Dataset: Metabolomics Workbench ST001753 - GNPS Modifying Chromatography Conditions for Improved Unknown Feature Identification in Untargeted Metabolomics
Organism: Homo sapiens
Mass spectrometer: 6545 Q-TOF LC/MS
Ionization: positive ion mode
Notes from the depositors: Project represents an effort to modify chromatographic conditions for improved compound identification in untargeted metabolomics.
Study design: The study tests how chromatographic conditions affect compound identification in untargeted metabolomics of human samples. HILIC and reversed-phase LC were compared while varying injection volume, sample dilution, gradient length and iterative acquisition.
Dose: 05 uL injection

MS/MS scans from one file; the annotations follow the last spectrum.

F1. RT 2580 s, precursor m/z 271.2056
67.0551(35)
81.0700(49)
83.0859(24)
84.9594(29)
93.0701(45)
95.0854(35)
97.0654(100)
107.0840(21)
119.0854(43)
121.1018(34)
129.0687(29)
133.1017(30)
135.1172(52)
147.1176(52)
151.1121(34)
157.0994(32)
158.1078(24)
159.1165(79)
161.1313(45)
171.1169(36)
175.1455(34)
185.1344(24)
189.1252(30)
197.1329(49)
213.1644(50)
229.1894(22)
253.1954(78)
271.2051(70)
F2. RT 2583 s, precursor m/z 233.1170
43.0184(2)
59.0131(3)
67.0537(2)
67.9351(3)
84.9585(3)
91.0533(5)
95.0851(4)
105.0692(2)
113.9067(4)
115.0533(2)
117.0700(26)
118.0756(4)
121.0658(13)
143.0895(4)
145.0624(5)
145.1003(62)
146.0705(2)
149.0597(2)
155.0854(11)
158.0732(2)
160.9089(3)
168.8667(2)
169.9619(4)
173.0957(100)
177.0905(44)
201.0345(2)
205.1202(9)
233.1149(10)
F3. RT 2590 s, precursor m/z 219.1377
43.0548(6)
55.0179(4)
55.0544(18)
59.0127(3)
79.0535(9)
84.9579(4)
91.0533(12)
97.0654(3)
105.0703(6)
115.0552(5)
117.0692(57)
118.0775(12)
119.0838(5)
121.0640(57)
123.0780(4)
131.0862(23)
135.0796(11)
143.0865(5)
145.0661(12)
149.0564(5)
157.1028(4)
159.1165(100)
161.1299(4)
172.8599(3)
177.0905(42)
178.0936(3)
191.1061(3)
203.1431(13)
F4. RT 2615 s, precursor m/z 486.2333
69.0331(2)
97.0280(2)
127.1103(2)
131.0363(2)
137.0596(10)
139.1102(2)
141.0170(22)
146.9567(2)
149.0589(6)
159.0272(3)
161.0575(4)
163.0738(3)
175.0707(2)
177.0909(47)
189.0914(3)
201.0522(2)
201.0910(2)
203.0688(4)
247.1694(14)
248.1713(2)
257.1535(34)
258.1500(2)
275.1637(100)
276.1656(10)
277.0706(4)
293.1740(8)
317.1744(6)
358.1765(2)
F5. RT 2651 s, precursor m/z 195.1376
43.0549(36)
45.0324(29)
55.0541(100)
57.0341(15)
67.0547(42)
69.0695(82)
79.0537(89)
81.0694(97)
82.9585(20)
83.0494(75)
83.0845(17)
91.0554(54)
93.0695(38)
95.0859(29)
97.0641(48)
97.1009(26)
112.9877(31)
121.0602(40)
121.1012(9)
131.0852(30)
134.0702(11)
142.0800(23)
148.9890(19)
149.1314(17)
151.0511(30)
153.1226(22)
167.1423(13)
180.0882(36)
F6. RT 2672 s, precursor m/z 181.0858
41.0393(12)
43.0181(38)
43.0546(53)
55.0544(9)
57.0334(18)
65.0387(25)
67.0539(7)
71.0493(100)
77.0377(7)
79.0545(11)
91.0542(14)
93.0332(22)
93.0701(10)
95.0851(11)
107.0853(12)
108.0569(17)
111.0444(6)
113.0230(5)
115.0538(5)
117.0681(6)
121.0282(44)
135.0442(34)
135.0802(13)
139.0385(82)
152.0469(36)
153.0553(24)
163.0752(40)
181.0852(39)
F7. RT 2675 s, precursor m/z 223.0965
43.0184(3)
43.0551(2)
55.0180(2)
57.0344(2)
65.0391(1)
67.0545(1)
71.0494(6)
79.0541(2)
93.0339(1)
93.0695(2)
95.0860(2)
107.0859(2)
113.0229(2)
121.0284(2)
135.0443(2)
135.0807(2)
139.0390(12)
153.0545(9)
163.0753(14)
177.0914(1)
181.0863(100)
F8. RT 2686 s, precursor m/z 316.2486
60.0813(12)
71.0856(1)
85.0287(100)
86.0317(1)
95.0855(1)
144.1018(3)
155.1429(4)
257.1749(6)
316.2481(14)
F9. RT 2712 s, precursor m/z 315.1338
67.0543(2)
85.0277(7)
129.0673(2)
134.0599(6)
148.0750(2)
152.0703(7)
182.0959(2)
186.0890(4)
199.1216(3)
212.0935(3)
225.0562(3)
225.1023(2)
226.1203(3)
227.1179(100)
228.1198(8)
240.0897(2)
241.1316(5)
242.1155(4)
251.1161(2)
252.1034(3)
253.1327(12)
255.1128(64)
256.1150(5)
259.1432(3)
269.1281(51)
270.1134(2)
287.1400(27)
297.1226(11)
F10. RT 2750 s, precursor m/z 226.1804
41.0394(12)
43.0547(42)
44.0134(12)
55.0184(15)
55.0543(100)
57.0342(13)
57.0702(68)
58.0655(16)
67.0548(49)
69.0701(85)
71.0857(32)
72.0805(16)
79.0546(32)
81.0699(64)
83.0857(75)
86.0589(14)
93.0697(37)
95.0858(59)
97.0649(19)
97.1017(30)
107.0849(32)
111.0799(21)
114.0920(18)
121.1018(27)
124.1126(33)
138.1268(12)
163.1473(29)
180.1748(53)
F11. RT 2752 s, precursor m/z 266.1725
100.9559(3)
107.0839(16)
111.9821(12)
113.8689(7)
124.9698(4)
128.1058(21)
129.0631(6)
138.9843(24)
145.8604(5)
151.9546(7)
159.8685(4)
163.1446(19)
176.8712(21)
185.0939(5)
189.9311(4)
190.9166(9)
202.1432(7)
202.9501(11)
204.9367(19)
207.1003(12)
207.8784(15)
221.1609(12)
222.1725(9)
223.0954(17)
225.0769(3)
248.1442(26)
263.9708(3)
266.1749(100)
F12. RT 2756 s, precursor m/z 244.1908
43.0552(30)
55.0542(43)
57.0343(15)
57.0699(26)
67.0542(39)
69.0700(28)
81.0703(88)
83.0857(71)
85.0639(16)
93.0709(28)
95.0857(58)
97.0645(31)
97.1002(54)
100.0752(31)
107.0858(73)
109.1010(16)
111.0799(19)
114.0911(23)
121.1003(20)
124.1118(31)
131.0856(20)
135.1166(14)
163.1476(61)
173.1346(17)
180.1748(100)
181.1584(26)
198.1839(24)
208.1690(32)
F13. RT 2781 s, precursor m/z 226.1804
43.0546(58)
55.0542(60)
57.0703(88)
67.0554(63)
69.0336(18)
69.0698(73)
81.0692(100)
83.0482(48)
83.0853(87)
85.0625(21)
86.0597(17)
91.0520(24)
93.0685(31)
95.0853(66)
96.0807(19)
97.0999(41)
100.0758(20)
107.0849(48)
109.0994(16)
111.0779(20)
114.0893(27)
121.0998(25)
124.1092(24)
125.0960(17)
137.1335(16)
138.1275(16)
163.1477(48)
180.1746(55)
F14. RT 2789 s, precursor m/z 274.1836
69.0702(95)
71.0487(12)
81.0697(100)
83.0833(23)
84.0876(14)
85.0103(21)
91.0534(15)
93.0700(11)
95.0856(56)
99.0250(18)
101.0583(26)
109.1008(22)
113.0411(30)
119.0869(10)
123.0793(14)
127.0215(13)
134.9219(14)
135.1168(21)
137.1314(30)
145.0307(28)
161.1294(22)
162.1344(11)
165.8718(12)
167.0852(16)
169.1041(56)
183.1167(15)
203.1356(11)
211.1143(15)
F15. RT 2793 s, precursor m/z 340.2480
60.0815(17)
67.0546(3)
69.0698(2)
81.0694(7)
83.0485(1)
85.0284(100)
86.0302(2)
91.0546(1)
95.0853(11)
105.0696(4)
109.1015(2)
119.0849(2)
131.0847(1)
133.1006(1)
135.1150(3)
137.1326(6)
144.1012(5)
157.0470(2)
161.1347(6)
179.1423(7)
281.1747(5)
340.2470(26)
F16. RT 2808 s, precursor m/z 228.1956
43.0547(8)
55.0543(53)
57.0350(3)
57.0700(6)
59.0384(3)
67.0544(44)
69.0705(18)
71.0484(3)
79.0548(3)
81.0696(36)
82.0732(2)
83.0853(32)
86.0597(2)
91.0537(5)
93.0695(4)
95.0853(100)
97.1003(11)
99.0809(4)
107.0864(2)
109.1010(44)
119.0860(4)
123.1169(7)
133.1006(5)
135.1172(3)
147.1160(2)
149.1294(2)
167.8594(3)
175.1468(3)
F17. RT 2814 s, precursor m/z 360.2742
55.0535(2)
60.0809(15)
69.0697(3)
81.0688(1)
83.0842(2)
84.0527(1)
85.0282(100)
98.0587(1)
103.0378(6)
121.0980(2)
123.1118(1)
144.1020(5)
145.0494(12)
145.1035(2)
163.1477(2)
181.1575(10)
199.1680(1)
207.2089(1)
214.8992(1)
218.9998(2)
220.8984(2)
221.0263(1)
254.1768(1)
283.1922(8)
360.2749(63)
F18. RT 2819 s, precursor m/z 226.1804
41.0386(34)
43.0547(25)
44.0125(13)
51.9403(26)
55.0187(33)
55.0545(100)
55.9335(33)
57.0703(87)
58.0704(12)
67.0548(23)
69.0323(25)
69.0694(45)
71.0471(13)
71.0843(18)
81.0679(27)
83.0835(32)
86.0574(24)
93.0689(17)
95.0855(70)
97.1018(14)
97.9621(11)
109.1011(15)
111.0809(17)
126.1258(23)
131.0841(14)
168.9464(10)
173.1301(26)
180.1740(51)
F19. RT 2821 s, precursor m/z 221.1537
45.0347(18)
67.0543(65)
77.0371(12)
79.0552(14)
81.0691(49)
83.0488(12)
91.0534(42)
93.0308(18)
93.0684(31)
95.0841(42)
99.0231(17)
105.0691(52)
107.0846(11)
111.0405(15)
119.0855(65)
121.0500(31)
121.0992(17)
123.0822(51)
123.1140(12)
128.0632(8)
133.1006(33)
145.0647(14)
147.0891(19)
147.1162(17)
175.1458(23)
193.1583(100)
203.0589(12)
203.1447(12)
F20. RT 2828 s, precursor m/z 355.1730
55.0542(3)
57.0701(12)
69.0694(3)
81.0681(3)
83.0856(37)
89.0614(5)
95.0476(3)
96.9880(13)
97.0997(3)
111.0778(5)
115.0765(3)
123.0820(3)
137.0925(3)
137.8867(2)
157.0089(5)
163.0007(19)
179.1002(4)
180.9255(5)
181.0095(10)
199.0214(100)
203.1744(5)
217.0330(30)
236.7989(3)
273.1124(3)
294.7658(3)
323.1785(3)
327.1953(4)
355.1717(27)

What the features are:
F1 (271.2056): Ion formula C19H27O+; adduct and structure open. Likely class: Steroids and steroid derivatives. Confidence 1.00.
Fragment ions: m/z 67.0551 C5H7+ | m/z 81.0700 C6H9+ | m/z 83.0859 C6H11+ | m/z 93.0701 C7H9+ | m/z 95.0854 C7H11+ | m/z 97.0654 C6H9O+ | m/z 119.0854 C9H11+ | m/z 121.1018 C9H13+ | m/z 133.1017 C10H13+ | m/z 135.1172 C10H15+ | m/z 147.1176 C11H15+ | m/z 151.1121 C10H15O+ | m/z 159.1165 C12H15+ | m/z 161.1313 C12H17+ | m/z 171.1169 C13H15+ | m/z 197.1329 C15H17+ (loss of C4H10O) | m/z 213.1644 C16H21+ (loss of C3H6O) | m/z 253.1954 C19H25+ (loss of H2O) | m/z 271.2051 C19H27O+ (precursor)
Possible structures (probability): CC12CCC3C(C=CC4=CCCCC43C)C1CCC2=O as [M+H]+, p=25% | Dehydroepiandrosterone, CC12CCC3C(CC=C4CC(O)CCC43C)C1CCC2=O as [M+H-H2O]+, p=10% | CC12CCC3C(C(O)C=C4CCCCC43C)C1CCC2=O as [M+H-H2O]+, p=4% | not listed, p=61%
F2 (233.1170): Ion formula C14H17O3+; adduct and structure open.
Fragment ions: m/z 91.0533 C7H7+ | m/z 117.0700 C9H9+ | m/z 145.1003 C11H13+ (loss of C3H4O3) | m/z 155.0854 C12H11+ (loss of C2H6O3) | m/z 173.0957 C12H13O+ (loss of C2H4O2) | m/z 177.0905 C11H13O2+ (loss of C3H4O) | m/z 233.1149 C14H17O3+ (precursor)
F3 (219.1377): Ion formula C14H19O2+; adduct and structure open.
Fragment ions: m/z 43.0548 C3H7+ | m/z 55.0544 C4H7+ | m/z 79.0535 C6H7+ | m/z 91.0533 C7H7+ | m/z 105.0703 C8H9+ | m/z 117.0692 C9H9+ | m/z 118.0775 C9H10+• | m/z 121.0640 C8H9O+ (loss of C6H10O) | m/z 131.0862 C10H11+ (loss of C4H8O2) | m/z 135.0796 C9H11O+ (loss of C5H8O) | m/z 159.1165 C12H15+ (loss of C2H4O2) | m/z 177.0905 C11H13O2+ (loss of C3H6)
F4 (486.2333): Ion C23H36NO10+, likely [M+NH4]+ of C23H32O10; structure open. Confidence 0.96.
Fragment ions: m/z 137.0596 C8H9O2+ | m/z 149.0589 C9H9O2+ | m/z 177.0909 C11H13O2+ | m/z 247.1694 C16H23O2+ | m/z 257.1535 C17H21O2+ | m/z 275.1637 C17H23O3+ | m/z 293.1740 C17H25O4+ | m/z 317.1744 C19H25O4+
F5 (195.1376): Ion formula C12H19O2+; adduct and structure open.
Fragment ions: m/z 43.0549 C3H7+ | m/z 55.0541 C4H7+ | m/z 57.0341 C3H5O+ | m/z 67.0547 C5H7+ | m/z 69.0695 C5H9+ | m/z 79.0537 C6H7+ | m/z 81.0694 C6H9+ | m/z 83.0494 C5H7O+ | m/z 83.0845 C6H11+ | m/z 93.0695 C7H9+ | m/z 95.0859 C7H11+ | m/z 97.0641 C6H9O+ (loss of C6H10O) | m/z 97.1009 C7H13+ (loss of C5H6O2) | m/z 121.1012 C9H13+ (loss of C3H6O2) | m/z 131.0852 C10H11+ (loss of C2H8O2) | m/z 149.1314 C11H17+ (loss of CH2O2) | m/z 167.1423 C11H19O+ (loss of CO)
F6 (181.0858): Ion formula C10H13O3+; adduct and structure open. May be an in-source fragment.
Fragment ions: m/z 41.0393 C3H5+ | m/z 43.0181 C2H3O+ | m/z 43.0546 C3H7+ | m/z 55.0544 C4H7+ | m/z 57.0334 C3H5O+ | m/z 65.0387 C5H5+ | m/z 67.0539 C5H7+ | m/z 71.0493 C4H7O+ | m/z 77.0377 C6H5+ | m/z 79.0545 C6H7+ | m/z 91.0542 C7H7+ (loss of C3H6O3) | m/z 93.0332 C6H5O+ (loss of C4H8O2) | m/z 93.0701 C7H9+ (loss of C3H4O3) | m/z 95.0851 C7H11+ (loss of C3H2O3) | m/z 107.0853 C8H11+ (loss of C2H2O3) | m/z 108.0569 C7H8O+• | m/z 111.0444 C6H7O2+ (loss of C4H6O) | m/z 113.0230 C5H5O3+ (loss of C5H8) | m/z 115.0538 C9H7+ (loss of CH6O3) | m/z 121.0282 C7H5O2+ (loss of C3H8O) | m/z 135.0442 C8H7O2+ (loss of C2H6O) | m/z 135.0802 C9H11O+ (loss of CH2O2) | m/z 139.0385 C7H7O3+ (loss of C3H6) | m/z 152.0469 C8H8O3+• | m/z 153.0553 C8H9O3+ (loss of C2H4) | m/z 163.0752 C10H11O2+ (loss of H2O) | m/z 181.0852 C10H13O3+ (precursor)
F7 (223.0965): Ion formula C12H15O4+; adduct and structure open. Likely class: Fatty Acyls.
Fragment ions: m/z 71.0494 C4H7O+ | m/z 139.0390 C7H7O3+ (loss of C5H8O) | m/z 153.0545 C8H9O3+ (loss of C4H6O) | m/z 163.0753 C10H11O2+ (loss of C2H4O2) | m/z 181.0863 C10H13O3+ (loss of C2H2O)
F8 (316.2486): Lipid CAR 10:0 (C17H33NO4, [M+H]+), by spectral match. Class: acylcarnitine.
Fragment ions: m/z 60.0813 C3H10N+ | m/z 71.0856 C5H11+ | m/z 85.0287 C4H5O2+ | m/z 95.0855 C7H11+ | m/z 144.1018 C7H14NO2+ | m/z 155.1429 C10H19O+ | m/z 257.1749 C14H25O4+ (loss of C3H9N) | m/z 316.2481 C17H34NO4+ (precursor)
F9 (315.1338): Ion C17H19N2O4+, likely [M+H]+ of C17H18N2O4; structure open.
Fragment ions: m/z 85.0277 C4H5O2+ | m/z 134.0599 C8H8NO+ | m/z 152.0703 C8H10NO2+ | m/z 227.1179 C14H15N2O+ (loss of C3H4O3) | m/z 253.1327 C16H17N2O+ (loss of CH2O3) | m/z 255.1128 C15H15N2O2+ (loss of C2H4O2) | m/z 269.1281 C16H17N2O2+ (loss of CH2O2) | m/z 297.1226 C17H17N2O3+ (loss of H2O)
Possible structures for C17H18N2O4 [M+H]+ (probability): C=CC1=C(C)C(=O)NC1=Cc1[nH]c(C=O)c(CCC(=O)O)c1C, p=18% | C=CC1=C(C)C(=Cc2[nH]c(C=O)c(CCC(=O)O)c2C)NC1=O, p=9% | not listed, p=73%
F10 (226.1804): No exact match. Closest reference: FA 13:1;O2 ([M+H-H2O]+ 227.1642), shifted by -0.9840 (+HN -O). That gives C13H24NO2+. Probably O replaced by NH (such as acid to amide); the site is not known. The formula is firmer than the structure.
Fragment ions: m/z 55.0184 C3H3O+ | m/z 55.0543 C4H7+ | m/z 57.0342 C3H5O+ | m/z 57.0702 C4H9+ | m/z 67.0548 C5H7+ | m/z 69.0701 C5H9+ | m/z 71.0857 C5H11+ | m/z 72.0805 C4H10N+ | m/z 79.0546 C6H7+ | m/z 81.0699 C6H9+ | m/z 83.0857 C6H11+ | m/z 93.0697 C7H9+ | m/z 95.0858 C7H11+ | m/z 97.0649 C6H9O+ | m/z 97.1017 C7H13+ | m/z 107.0849 C8H11+ | m/z 111.0799 C7H11O+ | m/z 114.0920 C6H12NO+ | m/z 121.1018 C9H13+ | m/z 124.1126 C8H14N+ | m/z 138.1268 C9H16N+ (loss of C4H8O2) | m/z 163.1473 C12H19+ (loss of CH5NO2) | m/z 180.1748 C12H22N+ (loss of CH2O2)
F11 (266.1725): Unknown.
F12 (244.1908): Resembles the [M+H]+ spectrum of Brassylic acid (O=C(O)CCCCCCCCCCCC(=O)O, m/z 245.1747); the precursor differs by +HN -O. So [M+H]+ of C13H25NO3. Most simply O replaced by NH (such as acid to amide), position undetermined. The scaffold is a hypothesis.
Fragment ions: m/z 55.0542 C4H7+ | m/z 57.0699 C4H9+ | m/z 67.0542 C5H7+ | m/z 69.0700 C5H9+ | m/z 81.0703 C6H9+ | m/z 83.0857 C6H11+ | m/z 85.0639 C5H9O+ | m/z 95.0857 C7H11+ | m/z 97.0645 C6H9O+ | m/z 97.1002 C7H13+ | m/z 100.0752 C5H10NO+ | m/z 107.0858 C8H11+ | m/z 109.1010 C8H13+ | m/z 111.0799 C7H11O+ | m/z 114.0911 C6H12NO+ | m/z 121.1003 C9H13+ | m/z 124.1118 C8H14N+ | m/z 131.0856 C10H11+ | m/z 135.1166 C10H15+ | m/z 163.1476 C12H19+ (loss of CH7NO3) | m/z 180.1748 C12H22N+ (loss of CH2O2 + H2O) | m/z 181.1584 C12H21O+ (loss of CH5NO2) | m/z 208.1690 C13H22NO+ (loss of 2 H2O)
F13 (226.1804): Ion formula C13H24NO2+; adduct and structure open. Confidence 1.00.
Fragment ions: m/z 43.0546 C3H7+ | m/z 55.0542 C4H7+ | m/z 57.0703 C4H9+ | m/z 69.0336 C4H5O+ | m/z 69.0698 C5H9+ | m/z 81.0692 C6H9+ | m/z 83.0482 C5H7O+ | m/z 83.0853 C6H11+ | m/z 86.0597 C4H8NO+ | m/z 95.0853 C7H11+ | m/z 96.0807 C6H10N+ | m/z 100.0758 C5H10NO+ | m/z 107.0849 C8H11+ | m/z 125.0960 C8H13O+ | m/z 138.1275 C9H16N+ (loss of C4H8O2) | m/z 163.1477 C12H19+ (loss of CH5NO2) | m/z 180.1746 C12H22N+ (loss of CH2O2)
F14 (274.1836): Ion formula C14H28NO2S+; adduct and structure open.
Fragment ions: m/z 69.0702 C5H9+ | m/z 71.0487 C4H7O+ | m/z 81.0697 C6H9+ | m/z 85.0103 C4H5S+ | m/z 91.0534 C7H7+ | m/z 93.0700 C7H9+ | m/z 95.0856 C7H11+ | m/z 109.1008 C8H13+ | m/z 113.0411 C6H9S+ | m/z 127.0215 C6H7OS+ | m/z 135.1168 C10H15+ | m/z 137.1314 C10H17+ | m/z 145.0307 C6H9O2S+ | m/z 169.1041 C10H17S+ | m/z 211.1143 C12H19OS+ (loss of C2H9NO)
F15 (340.2480): acylcarnitine; CAR 12:2; C19H33NO4; [M+H]+. The chain is known only by its carbons and double bonds.
Fragment ions: m/z 60.0815 C3H10N+ | m/z 81.0694 C6H9+ | m/z 85.0284 C4H5O2+ | m/z 95.0853 C7H11+ | m/z 137.1326 C10H17+ | m/z 144.1012 C7H14NO2+ | m/z 179.1423 C12H19O+ | m/z 281.1747 C16H25O4+ (loss of C3H9N) | m/z 340.2470 C19H34NO4+ (precursor)
F16 (228.1956): Ion formula C13H26NO2+; adduct and structure open. Confidence 1.00.
Fragment ions: m/z 43.0547 C3H7+ | m/z 55.0543 C4H7+ | m/z 57.0700 C4H9+ | m/z 67.0544 C5H7+ | m/z 69.0705 C5H9+ | m/z 81.0696 C6H9+ | m/z 83.0853 C6H11+ | m/z 91.0537 C7H7+ | m/z 93.0695 C7H9+ | m/z 95.0853 C7H11+ | m/z 97.1003 C7H13+ | m/z 99.0809 C6H11O+ | m/z 109.1010 C8H13+ | m/z 123.1169 C9H15+ | m/z 133.1006 C10H13+ (loss of C3H13NO2)
F17 (360.2742): [M+H]+ of CAR 12:0;O, C19H37NO5 (rule-based lipid annotation).
Fragment ions: m/z 60.0809 C3H10N+ | m/z 85.0282 C4H5O2+ | m/z 144.1020 C7H14NO2+ | m/z 145.0494 C6H9O4+ | m/z 181.1575 C12H21O+ | m/z 360.2749 C19H38NO5+ (precursor)
F18 (226.1804): Ion formula C13H24NO2+; adduct and structure open. Confidence 0.92.
Fragment ions: m/z 41.0386 C3H5+ | m/z 43.0547 C3H7+ | m/z 55.0187 C3H3O+ | m/z 55.0545 C4H7+ | m/z 57.0703 C4H9+ | m/z 67.0548 C5H7+ | m/z 69.0694 C5H9+ | m/z 93.0689 C7H9+ | m/z 95.0855 C7H11+ | m/z 97.1018 C7H13+ | m/z 109.1011 C8H13+ | m/z 111.0809 C7H11O+ | m/z 180.1740 C12H22N+ (loss of CH2O2)
F19 (221.1537): Ion formula C14H21O2+; adduct and structure open.
Fragment ions: m/z 67.0543 C5H7+ | m/z 81.0691 C6H9+ | m/z 83.0488 C5H7O+ | m/z 91.0534 C7H7+ | m/z 105.0691 C8H9+ | m/z 107.0846 C8H11+ | m/z 119.0855 C9H11+ | m/z 133.1006 C10H13+ (loss of C4H8O2) | m/z 147.1162 C11H15+ (loss of C3H6O2) | m/z 193.1583 C13H21O+ (loss of CO)
F20 (355.1730): Ion C16H28NaO7+, likely [M+Na]+ of C16H28O7; structure open. Likely class: Organooxygen compounds. Confidence 0.96.
Fragment ions: m/z 57.0701 C4H9+ | m/z 83.0856 C6H11+ | m/z 111.0778 C5H12NaO+ | m/z 199.0214 C6H8NaO6+ | m/z 355.1717 C16H28NaO7+ (precursor)
Possible structures for C16H28O7 [M+Na]+ (probability): CC1CCC(C(C)C)C(OC2OC(C(=O)O)C(O)C(O)C2O)C1, p=42% | not listed, p=58%
